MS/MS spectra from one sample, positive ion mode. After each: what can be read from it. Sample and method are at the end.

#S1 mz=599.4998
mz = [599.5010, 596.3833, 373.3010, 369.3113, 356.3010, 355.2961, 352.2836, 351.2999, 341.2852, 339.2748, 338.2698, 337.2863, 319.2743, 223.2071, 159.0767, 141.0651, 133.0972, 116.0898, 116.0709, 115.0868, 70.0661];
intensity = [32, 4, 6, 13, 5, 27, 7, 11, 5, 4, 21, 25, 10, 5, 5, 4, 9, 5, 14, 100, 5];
ann = ["precursor", "", "", "C21H41N2O3+", "", "C20H39N2O3+", "", "", "", "", "C20H36NO3+", "C20H37N2O2+", "C20H35N2O+", "C15H27O+", "C6H11N2O3+", "", "C5H13N2O2+", "", "C5H10NO2+", "C5H11N2O+", "C4H8N+"]
Result: Ion C34H67N2O6+, likely [M+H]+ of C34H66N2O6; structure open. Likely class: Carboxylic acids and derivatives. (p = 0.86). Retention 5.9 min.

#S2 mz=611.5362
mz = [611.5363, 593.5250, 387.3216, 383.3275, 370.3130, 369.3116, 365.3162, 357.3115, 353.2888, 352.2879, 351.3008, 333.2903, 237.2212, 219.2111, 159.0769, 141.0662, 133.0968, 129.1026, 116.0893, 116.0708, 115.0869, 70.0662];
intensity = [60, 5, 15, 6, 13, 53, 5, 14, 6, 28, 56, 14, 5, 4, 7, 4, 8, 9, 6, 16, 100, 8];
ann = ["precursor", "C36H69N2O4+ (H2O lost)", "C21H43N2O4+", "C22H43N2O3+", "", "C21H41N2O3+", "C22H41N2O2+", "C20H41N2O3+", "", "", "C21H39N2O2+", "C21H37N2O+", "C16H29O+", "C16H27+", "C6H11N2O3+", "C6H9N2O2+", "C5H13N2O2+", "C6H13N2O+", "", "C5H10NO2+", "C5H11N2O+", "C4H8N+"]
Result: Ion C36H71N2O5+, likely [M+H]+ of C36H70N2O5; structure open. Likely class: Carboxylic acids and derivatives. (p = 0.97). Retention 6.4 min.
Candidates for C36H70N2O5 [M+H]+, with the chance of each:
- CCCCCCCCCCCCCC(CC(=O)NC(CCCN)C(=O)O)OC(=O)CCCCCCCCCCCC(C)C (in silico), p=8%
- CCCCCCCCCCCCCCC(=O)OC(CCCCCCCCCCCCC)CC(=O)NC(CCCN)C(=O)O (in silico), p=3%
- CC(C)CCCCCCCCCCCC(=O)OC(CCCCCCCCCCC(C)C)CC(=O)NC(CCCN)C(=O)O (in silico), p=3%
- not listed, p=86%

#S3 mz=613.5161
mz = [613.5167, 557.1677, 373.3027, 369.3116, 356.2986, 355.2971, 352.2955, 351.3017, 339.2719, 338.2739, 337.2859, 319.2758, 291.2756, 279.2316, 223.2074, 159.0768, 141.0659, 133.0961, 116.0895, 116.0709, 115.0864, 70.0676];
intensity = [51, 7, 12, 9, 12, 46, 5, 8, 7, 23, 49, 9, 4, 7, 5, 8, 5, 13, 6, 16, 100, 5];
ann = ["precursor", "", "", "C21H41N2O3+", "", "C20H39N2O3+", "", "C21H39N2O2+", "", "", "C20H37N2O2+", "C20H35N2O+", "", "C18H31O2+", "", "C6H11N2O3+", "C6H9N2O2+", "", "", "C5H10NO2+", "C5H11N2O+", ""]
Result: Ion C35H69N2O6+, likely [M+H]+ of C35H68N2O6; structure open. Likely class: Carboxylic acids and derivatives. (p = 0.94). Retention 6.0 min.
Candidates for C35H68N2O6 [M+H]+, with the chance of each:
- CC(C)CCCCCCCCCC(O)CC(=O)OC(CCCCCCCCCC(C)C)CC(=O)NC(CCCN)C(=O)O (in silico), p=13%
- not listed, p=87%

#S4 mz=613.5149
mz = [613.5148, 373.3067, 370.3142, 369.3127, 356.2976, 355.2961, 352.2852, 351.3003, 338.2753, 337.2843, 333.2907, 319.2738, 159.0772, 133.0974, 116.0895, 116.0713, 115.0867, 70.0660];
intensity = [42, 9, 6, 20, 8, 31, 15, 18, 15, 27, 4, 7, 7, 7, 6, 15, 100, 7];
ann = ["precursor", "C20H41N2O4+", "", "C21H41N2O3+", "", "C20H39N2O3+", "C21H38NO3+", "C21H39N2O2+", "", "", "C21H37N2O+", "", "C6H11N2O3+", "C5H13N2O2+", "", "C5H10NO2+", "C5H11N2O+", "C4H8N+"]
Result: Ion C35H69N2O6+, likely [M+H]+ of C35H68N2O6; structure open. Likely class: Carboxylic acids and derivatives. (p = 0.97). Retention 6.1 min.
Candidates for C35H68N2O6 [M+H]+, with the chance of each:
- CC(C)CCCCCCCCCC(O)CC(=O)OC(CCCCCCCCCC(C)C)CC(=O)NC(CCCN)C(=O)O (in silico), p=14%
- not listed, p=86%

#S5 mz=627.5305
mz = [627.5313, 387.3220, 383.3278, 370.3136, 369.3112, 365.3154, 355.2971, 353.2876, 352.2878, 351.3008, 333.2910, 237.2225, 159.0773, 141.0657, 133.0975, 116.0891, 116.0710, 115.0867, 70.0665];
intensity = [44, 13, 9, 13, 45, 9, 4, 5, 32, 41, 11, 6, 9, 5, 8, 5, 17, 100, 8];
ann = ["precursor", "C21H43N2O4+", "C22H43N2O3+", "", "C21H41N2O3+", "", "C20H39N2O3+", "", "", "C21H39N2O2+", "C21H37N2O+", "C16H29O+", "C6H11N2O3+", "C6H9N2O2+", "C5H13N2O2+", "", "C5H10NO2+", "C5H11N2O+", ""]
Result: Ion C36H71N2O6+, likely [M+H]+ of C36H70N2O6; structure open. (p = 0.88). Retention 6.2 min.

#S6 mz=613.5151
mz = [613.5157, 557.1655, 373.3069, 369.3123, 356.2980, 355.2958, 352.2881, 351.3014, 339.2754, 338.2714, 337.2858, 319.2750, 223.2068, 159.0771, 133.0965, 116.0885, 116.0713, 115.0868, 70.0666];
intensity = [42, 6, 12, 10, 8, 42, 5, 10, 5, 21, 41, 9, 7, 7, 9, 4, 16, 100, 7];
ann = ["precursor", "", "C20H41N2O4+", "C21H41N2O3+", "", "C20H39N2O3+", "", "C21H39N2O2+", "", "", "C20H37N2O2+", "C20H35N2O+", "C15H27O+", "C6H11N2O3+", "C5H13N2O2+", "", "C5H10NO2+", "C5H11N2O+", ""]
Result: Ion C35H69N2O6+, likely [M+H]+ of C35H68N2O6; structure open. Likely class: Carboxylic acids and derivatives. (p = 0.94). Retention 6.0 min.
Candidates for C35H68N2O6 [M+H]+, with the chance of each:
- CC(C)CCCCCCCCCC(O)CC(=O)OC(CCCCCCCCCC(C)C)CC(=O)NC(CCCN)C(=O)O (in silico), p=13%
- not listed, p=87%

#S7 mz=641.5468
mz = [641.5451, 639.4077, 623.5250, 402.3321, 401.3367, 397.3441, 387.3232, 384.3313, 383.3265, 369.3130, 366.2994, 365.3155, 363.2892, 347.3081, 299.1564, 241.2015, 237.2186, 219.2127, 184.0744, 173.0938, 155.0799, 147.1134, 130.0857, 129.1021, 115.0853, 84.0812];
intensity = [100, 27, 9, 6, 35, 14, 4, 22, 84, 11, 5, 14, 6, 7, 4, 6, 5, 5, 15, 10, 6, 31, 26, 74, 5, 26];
ann = ["precursor", "", "", "", "", "C23H45N2O3+", "C21H43N2O4+", "", "C22H43N2O3+", "C21H41N2O3+", "", "", "", "", "", "", "", "", "", "", "", "C6H15N2O2+", "C6H12NO2+", "C6H13N2O+", "", "C5H10N+"]
Result: Ion C37H73N2O6+, likely [M+H]+ of C37H72N2O6; structure open. Likely class: Carboxylic acids and derivatives. (p = 0.91). Retention 6.2 min.

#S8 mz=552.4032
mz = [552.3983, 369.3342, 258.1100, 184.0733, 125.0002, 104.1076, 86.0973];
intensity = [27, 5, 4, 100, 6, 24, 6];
ann = ["precursor", "", "C8H21NO6P+", "C5H15NO4P+", "C2H6O4P+", "C5H14NO+", "C5H12N+"]
Result: Lipid: LPC 20:0 (C28H58NO7P, [M+H]+). Retention 5.7 min.

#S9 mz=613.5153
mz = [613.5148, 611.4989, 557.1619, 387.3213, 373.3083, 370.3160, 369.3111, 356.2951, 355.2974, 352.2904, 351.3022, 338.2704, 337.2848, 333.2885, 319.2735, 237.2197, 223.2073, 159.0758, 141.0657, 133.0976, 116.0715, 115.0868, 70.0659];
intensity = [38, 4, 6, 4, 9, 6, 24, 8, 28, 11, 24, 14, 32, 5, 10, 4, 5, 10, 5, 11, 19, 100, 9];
ann = ["precursor", "", "", "C21H43N2O4+", "", "", "C21H41N2O3+", "", "C20H39N2O3+", "", "C21H39N2O2+", "C20H36NO3+", "C20H37N2O2+", "", "", "", "", "C6H11N2O3+", "C6H9N2O2+", "C5H13N2O2+", "C5H10NO2+", "C5H11N2O+", "C4H8N+"]
Result: Ion C35H69N2O6+, likely [M+H]+ of C35H68N2O6; structure open. Likely class: Carboxylic acids and derivatives. (p = 0.96). Retention 6.1 min.
Candidates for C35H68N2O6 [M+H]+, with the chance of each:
- CC(C)CCCCCCCCCC(O)CC(=O)OC(CCCCCCCCCC(C)C)CC(=O)NC(CCCN)C(=O)O (in silico), p=14%
- not listed, p=86%

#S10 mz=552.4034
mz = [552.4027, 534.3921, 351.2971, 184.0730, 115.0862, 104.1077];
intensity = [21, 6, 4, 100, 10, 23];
ann = ["precursor", "C28H57NO6P+ (H2O lost)", "", "C5H15NO4P+", "", "C5H14NO+"]
Result: lysophosphatidylcholine; LPC 20:0; C28H58NO7P; [M+H]+. Retention 6.0 min.

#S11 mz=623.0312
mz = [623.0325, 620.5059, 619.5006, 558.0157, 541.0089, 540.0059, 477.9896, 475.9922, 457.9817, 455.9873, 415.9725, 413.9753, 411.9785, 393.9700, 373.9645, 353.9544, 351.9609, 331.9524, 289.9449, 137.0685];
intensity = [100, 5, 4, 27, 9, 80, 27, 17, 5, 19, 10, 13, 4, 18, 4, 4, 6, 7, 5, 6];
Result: Not annotated. Retention 6.4 min.

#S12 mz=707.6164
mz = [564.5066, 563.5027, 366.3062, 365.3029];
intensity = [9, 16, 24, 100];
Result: Not annotated. Retention 6.4 min.

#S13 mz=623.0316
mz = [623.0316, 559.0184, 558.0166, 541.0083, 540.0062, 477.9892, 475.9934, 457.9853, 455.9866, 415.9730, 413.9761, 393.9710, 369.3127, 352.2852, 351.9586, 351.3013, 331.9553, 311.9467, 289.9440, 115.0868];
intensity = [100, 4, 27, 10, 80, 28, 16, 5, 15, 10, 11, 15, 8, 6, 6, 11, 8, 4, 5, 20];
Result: Not annotated. Retention 6.2 min.

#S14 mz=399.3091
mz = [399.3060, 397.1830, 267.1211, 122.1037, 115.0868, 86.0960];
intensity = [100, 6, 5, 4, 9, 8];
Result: No annotation. Retention 6.0 min.

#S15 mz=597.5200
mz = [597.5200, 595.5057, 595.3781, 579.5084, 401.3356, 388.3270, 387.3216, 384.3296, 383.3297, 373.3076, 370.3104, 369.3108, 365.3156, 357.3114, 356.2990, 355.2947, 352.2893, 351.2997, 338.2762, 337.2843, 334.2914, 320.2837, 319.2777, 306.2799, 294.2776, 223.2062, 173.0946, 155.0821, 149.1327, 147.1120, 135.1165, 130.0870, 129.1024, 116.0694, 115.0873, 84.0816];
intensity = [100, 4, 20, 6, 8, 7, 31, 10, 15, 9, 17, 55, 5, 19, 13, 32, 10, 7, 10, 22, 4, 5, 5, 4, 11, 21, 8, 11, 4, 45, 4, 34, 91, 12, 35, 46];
ann = ["precursor", "", "", "", "", "", "C21H43N2O4+", "", "", "C20H41N2O4+", "", "C21H41N2O3+", "", "C20H41N2O3+", "", "", "", "", "", "", "", "", "", "C20H36NO+", "", "C15H27O+", "", "C7H11N2O2+", "C11H17+", "", "C10H15+", "C6H12NO2+", "C6H13N2O+", "", "C5H11N2O+", "C5H10N+"]
Result: Ion C35H69N2O5+, likely [M+H]+ of C35H68N2O5; structure open. (p = 0.95). Retention 6.3 min.

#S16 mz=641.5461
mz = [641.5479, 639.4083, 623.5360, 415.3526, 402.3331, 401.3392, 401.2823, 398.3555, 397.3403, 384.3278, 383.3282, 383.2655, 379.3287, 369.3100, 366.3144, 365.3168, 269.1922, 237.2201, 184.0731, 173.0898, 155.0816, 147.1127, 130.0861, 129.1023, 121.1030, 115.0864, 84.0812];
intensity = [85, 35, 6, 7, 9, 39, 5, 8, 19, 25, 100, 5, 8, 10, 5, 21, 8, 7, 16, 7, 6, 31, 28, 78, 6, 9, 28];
ann = ["precursor", "", "C37H71N2O5+ (H2O lost)", "C23H47N2O4+", "", "C22H45N2O4+", "", "", "", "", "C22H43N2O3+", "", "", "", "", "C22H41N2O2+", "", "", "C9H12O4+•", "", "C7H11N2O2+", "C6H15N2O2+", "C6H12NO2+", "C6H13N2O+", "", "C5H11N2O+", "C5H10N+"]
Result: Ion C37H73N2O6+, likely [M+H]+ of C37H72N2O6; structure open. Likely class: Carboxylic acids and derivatives. (p = 0.90). Retention 6.2 min.

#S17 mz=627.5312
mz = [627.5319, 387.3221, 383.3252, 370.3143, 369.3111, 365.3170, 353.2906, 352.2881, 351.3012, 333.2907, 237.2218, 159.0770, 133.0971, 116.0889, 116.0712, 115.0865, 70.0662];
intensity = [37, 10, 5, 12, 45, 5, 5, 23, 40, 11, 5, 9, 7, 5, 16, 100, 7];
ann = ["precursor", "C21H43N2O4+", "", "", "C21H41N2O3+", "C22H41N2O2+", "", "", "C21H39N2O2+", "C21H37N2O+", "C16H29O+", "C6H11N2O3+", "C5H13N2O2+", "", "C5H10NO2+", "C5H11N2O+", "C4H8N+"]
Result: Ion C36H71N2O6+, likely [M+H]+ of C36H70N2O6; structure open. Likely class: Carboxylic acids and derivatives. (p = 0.88). Retention 6.2 min.

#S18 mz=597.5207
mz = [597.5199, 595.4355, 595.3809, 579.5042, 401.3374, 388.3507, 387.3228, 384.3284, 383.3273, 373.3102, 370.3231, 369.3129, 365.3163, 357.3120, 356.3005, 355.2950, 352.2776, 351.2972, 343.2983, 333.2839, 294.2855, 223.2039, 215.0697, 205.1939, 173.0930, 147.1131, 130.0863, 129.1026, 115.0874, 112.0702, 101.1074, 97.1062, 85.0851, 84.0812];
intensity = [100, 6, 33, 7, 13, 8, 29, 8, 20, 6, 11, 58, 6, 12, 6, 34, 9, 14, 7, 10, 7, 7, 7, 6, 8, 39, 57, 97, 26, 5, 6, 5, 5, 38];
ann = ["precursor", "", "", "", "C22H45N2O4+", "", "C21H43N2O4+", "", "C22H43N2O3+", "", "", "C21H41N2O3+", "C22H41N2O2+", "C20H41N2O3+", "", "", "", "", "", "", "", "", "", "", "C7H13N2O3+", "C6H15N2O2+", "C6H12NO2+", "C6H13N2O+", "C5H11N2O+", "", "C5H13N2+", "", "", "C5H10N+"]
Result: Ion C35H69N2O5+, likely [M+H]+ of C35H68N2O5; structure open. Likely class: Carboxylic acids and derivatives. (p = 0.96). Retention 6.3 min.

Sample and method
Source: Escherichia coli
MS platform: impact HD
Study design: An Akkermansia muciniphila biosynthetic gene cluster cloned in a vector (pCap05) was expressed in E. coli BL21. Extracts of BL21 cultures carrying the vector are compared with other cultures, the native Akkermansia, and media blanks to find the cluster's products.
This injection: strain: BL21; extract: methanol-water (4:1)
Study: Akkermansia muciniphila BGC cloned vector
Keywords: Gut microbiome, Akkermansia muciniphila
MassIVE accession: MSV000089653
